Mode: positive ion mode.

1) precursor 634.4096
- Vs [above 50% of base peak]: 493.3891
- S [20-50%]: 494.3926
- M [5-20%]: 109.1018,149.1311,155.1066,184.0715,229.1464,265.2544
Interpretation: Ion formula C32H61NO9P+; adduct and structure open. Class: Glycerophospholipids. (p = 0.98). It comes off at 8.1 min.
Fragment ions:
- 493.3891 = C30H53O5+
- 184.0715 = C5H15NO4P+
- 155.1066 = C9H15O2+
- 149.1311 = C11H17+
- 109.1018 = C8H13+

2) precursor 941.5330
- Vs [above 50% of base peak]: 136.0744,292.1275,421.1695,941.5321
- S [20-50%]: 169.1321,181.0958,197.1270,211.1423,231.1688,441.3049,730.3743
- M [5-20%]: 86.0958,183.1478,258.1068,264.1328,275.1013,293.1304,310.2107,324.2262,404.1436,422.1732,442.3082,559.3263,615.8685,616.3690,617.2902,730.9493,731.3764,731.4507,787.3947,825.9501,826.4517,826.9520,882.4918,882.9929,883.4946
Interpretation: No confident match or formula. It comes off at 5.0 min.

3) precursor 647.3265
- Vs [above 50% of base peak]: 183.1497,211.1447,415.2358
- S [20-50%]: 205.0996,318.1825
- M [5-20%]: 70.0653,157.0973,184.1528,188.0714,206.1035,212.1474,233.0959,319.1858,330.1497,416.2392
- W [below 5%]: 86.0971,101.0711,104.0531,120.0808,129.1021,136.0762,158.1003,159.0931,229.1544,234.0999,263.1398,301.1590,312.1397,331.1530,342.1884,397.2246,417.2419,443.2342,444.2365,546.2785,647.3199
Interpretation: Likely formula C31H46N6O7S ([M+H]+, ion C31H47N6O7S+). (p = 0.99). It comes off at 4.5 min.
Fragment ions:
- 647.3199 = C31H47N6O7S+ (precursor)
- 211.1447 = C11H19N2O2+
- 183.1497 = C10H19N2O+
- 157.0973 = C7H13N2O2+
- 70.0653 = C4H8N+

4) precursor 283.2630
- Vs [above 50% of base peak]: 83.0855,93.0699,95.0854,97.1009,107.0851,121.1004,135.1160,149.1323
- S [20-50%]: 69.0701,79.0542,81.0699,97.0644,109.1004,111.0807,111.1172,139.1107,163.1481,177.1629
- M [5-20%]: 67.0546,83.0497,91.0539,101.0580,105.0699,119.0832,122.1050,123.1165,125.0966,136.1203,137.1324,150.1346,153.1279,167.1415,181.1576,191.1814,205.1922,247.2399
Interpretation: Ion formula C18H35O2+; adduct and structure open. Class: Fatty Acyls. (p = 1.00). It comes off at 7.7 min.
Fragment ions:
- 247.2399 = C18H31+
- 181.1576 = C12H21O+
- 167.1415 = C11H19O+
- 149.1323 = C11H17+
- 139.1107 = C9H15O+
- 137.1324 = C10H17+
- 135.1160 = C10H15+
- 125.0966 = C8H13O+
- 123.1165 = C9H15+
- 121.1004 = C9H13+
- 111.1172 = C8H15+
- 111.0807 = C7H11O+
- 109.1004 = C8H13+
- 107.0851 = C8H11+
- 105.0699 = C8H9+
- 97.1009 = C7H13+
- 97.0644 = C6H9O+
- 95.0854 = C7H11+
- 93.0699 = C7H9+
- 91.0539 = C7H7+
- 83.0855 = C6H11+
- 83.0497 = C5H7O+
- 81.0699 = C6H9+
- 79.0542 = C6H7+
- 69.0701 = C5H9+
- 67.0546 = C5H7+

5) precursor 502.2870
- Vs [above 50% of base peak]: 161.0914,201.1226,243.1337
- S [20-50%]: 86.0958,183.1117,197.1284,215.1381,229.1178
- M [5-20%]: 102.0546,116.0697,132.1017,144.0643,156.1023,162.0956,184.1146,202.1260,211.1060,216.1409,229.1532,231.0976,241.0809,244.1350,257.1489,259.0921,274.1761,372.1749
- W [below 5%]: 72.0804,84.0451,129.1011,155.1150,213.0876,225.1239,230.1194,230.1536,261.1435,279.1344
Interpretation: Ion formula C22H40N5O8+; adduct and structure open. (p = 0.96). It comes off at 3.7 min.
Fragment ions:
- 372.1749 = C16H26N3O7+
- 274.1761 = C12H24N3O4+
- 259.0921 = C10H15N2O6+
- 257.1489 = C12H21N2O4+
- 243.1337 = C11H19N2O4+
- 241.0809 = C10H13N2O5+
- 231.0976 = C9H15N2O5+
- 229.1532 = C11H21N2O3+
- 229.1178 = C10H17N2O4+
- 215.1381 = C10H19N2O3+
- 211.1060 = C10H15N2O3+
- 201.1226 = C9H17N2O3+
- 197.1284 = C10H17N2O2+
- 183.1117 = C9H15N2O2+
- 161.0914 = C6H13N2O3+
- 156.1023 = C8H14NO2+
- 144.0643 = C6H10NO3+
- 132.1017 = C6H14NO2+
- 129.1011 = C6H13N2O+
- 116.0697 = C5H10NO2+
- 102.0546 = C4H8NO2+
- 86.0958 = C5H12N+

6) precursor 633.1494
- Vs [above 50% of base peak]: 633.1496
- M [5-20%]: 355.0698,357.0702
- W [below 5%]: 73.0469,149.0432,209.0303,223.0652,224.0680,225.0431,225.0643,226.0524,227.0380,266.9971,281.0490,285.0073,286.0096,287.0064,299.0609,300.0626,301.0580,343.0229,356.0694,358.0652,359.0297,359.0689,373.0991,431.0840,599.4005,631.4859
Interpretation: Unassigned. It comes off at 9.6 min.

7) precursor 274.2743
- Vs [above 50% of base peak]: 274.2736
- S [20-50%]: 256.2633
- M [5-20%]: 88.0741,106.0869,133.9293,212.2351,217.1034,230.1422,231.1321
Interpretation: Likely formula C16H35NO2 ([M+H]+, ion C16H36NO2+). (p = 0.95). It comes off at 12.0 min.
Possible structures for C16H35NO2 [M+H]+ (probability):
- 0.33 Lauryldiethanolamine, CCCCCCCCCCCCN(CCO)CCO
- 0.67 not listed
Fragment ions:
- 274.2736 = C16H36NO2+ (precursor)
- 256.2633 = C16H34NO+
- 212.2351 = C14H30N+
- 106.0869 = C4H12NO2+

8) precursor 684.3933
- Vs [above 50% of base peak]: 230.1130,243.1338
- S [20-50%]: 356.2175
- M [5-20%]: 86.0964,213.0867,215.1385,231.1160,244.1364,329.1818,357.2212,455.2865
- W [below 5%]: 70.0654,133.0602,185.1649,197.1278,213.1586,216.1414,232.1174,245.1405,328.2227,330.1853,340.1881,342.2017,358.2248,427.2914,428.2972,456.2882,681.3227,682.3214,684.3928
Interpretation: Likely formula C31H53N7O10 ([M+H]+, ion C31H54N7O10+). Class: Carboxylic acids and derivatives. (p = 0.94). It comes off at 3.9 min.
Fragment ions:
- 684.3928 = C31H54N7O10+ (precursor)
- 329.1818 = C14H25N4O5+
- 215.1385 = C10H19N2O3+
- 185.1649 = C10H21N2O+
- 86.0964 = C5H12N+

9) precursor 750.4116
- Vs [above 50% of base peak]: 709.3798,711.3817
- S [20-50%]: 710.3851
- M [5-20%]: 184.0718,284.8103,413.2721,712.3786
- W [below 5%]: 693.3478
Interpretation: No annotation. It comes off at 10.1 min.

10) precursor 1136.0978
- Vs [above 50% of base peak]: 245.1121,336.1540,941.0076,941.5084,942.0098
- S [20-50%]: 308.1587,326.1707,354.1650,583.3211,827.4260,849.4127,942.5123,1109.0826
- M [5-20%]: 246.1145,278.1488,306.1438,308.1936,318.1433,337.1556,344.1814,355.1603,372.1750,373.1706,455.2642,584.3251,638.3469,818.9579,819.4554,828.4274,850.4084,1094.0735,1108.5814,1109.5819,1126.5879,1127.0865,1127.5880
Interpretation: Unknown. It comes off at 5.0 min.

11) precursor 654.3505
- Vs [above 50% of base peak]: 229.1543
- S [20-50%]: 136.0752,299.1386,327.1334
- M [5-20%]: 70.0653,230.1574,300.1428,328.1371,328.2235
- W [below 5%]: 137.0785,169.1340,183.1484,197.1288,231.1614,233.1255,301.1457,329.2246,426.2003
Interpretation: Likely formula C34H47N5O8 ([M+H]+, ion C34H48N5O8+). Class: Carboxylic acids and derivatives. (p = 0.97). It comes off at 4.3 min.
Possible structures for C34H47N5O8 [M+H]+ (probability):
- 0.18 CC(C)CC(NC(=O)C1CCCN1C(=O)C(NC(=O)C(Cc1ccc(O)cc1)NC(=O)C(N)Cc1ccc(O)cc1)C(C)C)C(=O)O
- 0.03 CCC(C)C(NC(=O)C1CCCN1C(=O)C(NC(=O)C(Cc1ccc(O)cc1)NC(=O)C(N)Cc1ccc(O)cc1)C(C)C)C(=O)O (in silico)
- 0.79 not listed
Fragment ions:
- 327.1334 = C18H19N2O4+
- 299.1386 = C17H19N2O3+
- 229.1543 = C11H21N2O3+
- 136.0752 = C8H10NO+
- 70.0653 = C4H8N+

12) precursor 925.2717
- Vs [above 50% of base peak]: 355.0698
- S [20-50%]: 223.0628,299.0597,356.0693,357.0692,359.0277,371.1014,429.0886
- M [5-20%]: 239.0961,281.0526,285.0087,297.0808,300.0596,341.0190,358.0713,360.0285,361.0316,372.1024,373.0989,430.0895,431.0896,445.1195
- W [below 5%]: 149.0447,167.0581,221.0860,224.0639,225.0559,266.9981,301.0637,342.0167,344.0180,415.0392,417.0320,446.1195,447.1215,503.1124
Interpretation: No confident match or formula. It comes off at 11.5 min.

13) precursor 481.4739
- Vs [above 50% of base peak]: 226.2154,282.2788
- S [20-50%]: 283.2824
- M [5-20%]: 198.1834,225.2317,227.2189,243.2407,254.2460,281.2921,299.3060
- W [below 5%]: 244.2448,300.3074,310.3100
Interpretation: Likely formula C30H60N2O2 ([M+H]+, ion C30H61N2O2+). (p = 0.97). It comes off at 10.5 min.
Possible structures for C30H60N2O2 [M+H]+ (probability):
- 0.18 CCCCCCCCCCCCCCCC(=O)NCCNC(=O)CCCCCCCCCCC (in silico)
- 0.82 not listed
Fragment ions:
- 299.3060 = C18H39N2O+
- 282.2788 = C18H36NO+
- 254.2460 = C16H32NO+
- 243.2407 = C14H31N2O+
- 226.2154 = C14H28NO+
- 225.2317 = C14H29N2+
- 198.1834 = C12H24NO+

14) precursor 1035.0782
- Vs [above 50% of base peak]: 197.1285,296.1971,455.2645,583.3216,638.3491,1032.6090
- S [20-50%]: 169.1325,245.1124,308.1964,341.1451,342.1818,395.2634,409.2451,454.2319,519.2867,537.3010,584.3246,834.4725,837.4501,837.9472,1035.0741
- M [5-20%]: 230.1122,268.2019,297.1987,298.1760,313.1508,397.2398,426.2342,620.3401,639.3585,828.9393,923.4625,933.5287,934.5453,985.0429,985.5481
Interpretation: Unknown. It comes off at 5.5 min.

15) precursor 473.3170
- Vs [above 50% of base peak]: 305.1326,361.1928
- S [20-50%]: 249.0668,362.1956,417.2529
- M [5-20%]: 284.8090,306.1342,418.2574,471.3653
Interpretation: Likely formula C29H45O3P ([M+H]+, ion C29H46O3P+). Class: Benzene and substituted derivatives. (p = 0.94). It comes off at 9.8 min.
Possible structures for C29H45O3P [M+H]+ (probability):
- 0.25 CC(C)(C)c1ccc(OP(C)(=O)Oc2ccc(C(C)(C)C)cc2C(C)(C)C)c(C(C)(C)C)c1
- 0.14 bis(2,4-ditert-butylphenyl) methyl phosphite, COP(Oc1ccc(C(C)(C)C)cc1C(C)(C)C)Oc1ccc(C(C)(C)C)cc1C(C)(C)C
- 0.11 Cc1cc(C(C)(C)C)c(OP(O)Oc2ccc(C(C)(C)C)cc2C(C)(C)C)c(C(C)(C)C)c1
- 0.50 not listed
Fragment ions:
- 417.2529 = C25H38O3P+
- 361.1928 = C21H30O3P+
- 249.0668 = C13H14O3P+

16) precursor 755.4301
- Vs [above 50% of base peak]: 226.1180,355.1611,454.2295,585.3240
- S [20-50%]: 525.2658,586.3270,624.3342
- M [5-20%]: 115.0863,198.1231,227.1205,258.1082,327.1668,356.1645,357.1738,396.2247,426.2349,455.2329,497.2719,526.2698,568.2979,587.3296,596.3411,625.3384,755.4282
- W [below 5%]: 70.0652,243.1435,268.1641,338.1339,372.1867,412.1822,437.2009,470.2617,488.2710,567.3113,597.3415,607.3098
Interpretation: Likely formula C34H58N8O11 ([M+H]+, ion C34H59N8O11+). (p = 0.91). It comes off at 4.2 min.
Fragment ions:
- 755.4282 = C34H59N8O11+ (precursor)
- 226.1180 = C10H16N3O3+
- 198.1231 = C9H16N3O2+
- 115.0863 = C5H11N2O+
- 70.0652 = C4H8N+

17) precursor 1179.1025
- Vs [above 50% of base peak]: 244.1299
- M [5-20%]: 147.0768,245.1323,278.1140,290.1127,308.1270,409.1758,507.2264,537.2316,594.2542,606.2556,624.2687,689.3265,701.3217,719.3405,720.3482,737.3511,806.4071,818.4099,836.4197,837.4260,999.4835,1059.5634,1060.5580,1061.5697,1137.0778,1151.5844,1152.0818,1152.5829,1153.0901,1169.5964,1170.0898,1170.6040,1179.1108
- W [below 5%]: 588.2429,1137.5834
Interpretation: Unknown. It comes off at 4.5 min.

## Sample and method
Source given for the study: food metagenome
Instrument: maXis
Preparation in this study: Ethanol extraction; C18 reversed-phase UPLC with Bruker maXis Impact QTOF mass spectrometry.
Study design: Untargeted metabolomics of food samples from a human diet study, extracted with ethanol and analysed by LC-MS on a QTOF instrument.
This injection: extract: ethanol; method: C18 RP-UPLC, Bruker maXis Impact QTOF; material: food
Title: ONR - Human Diet - QTOF
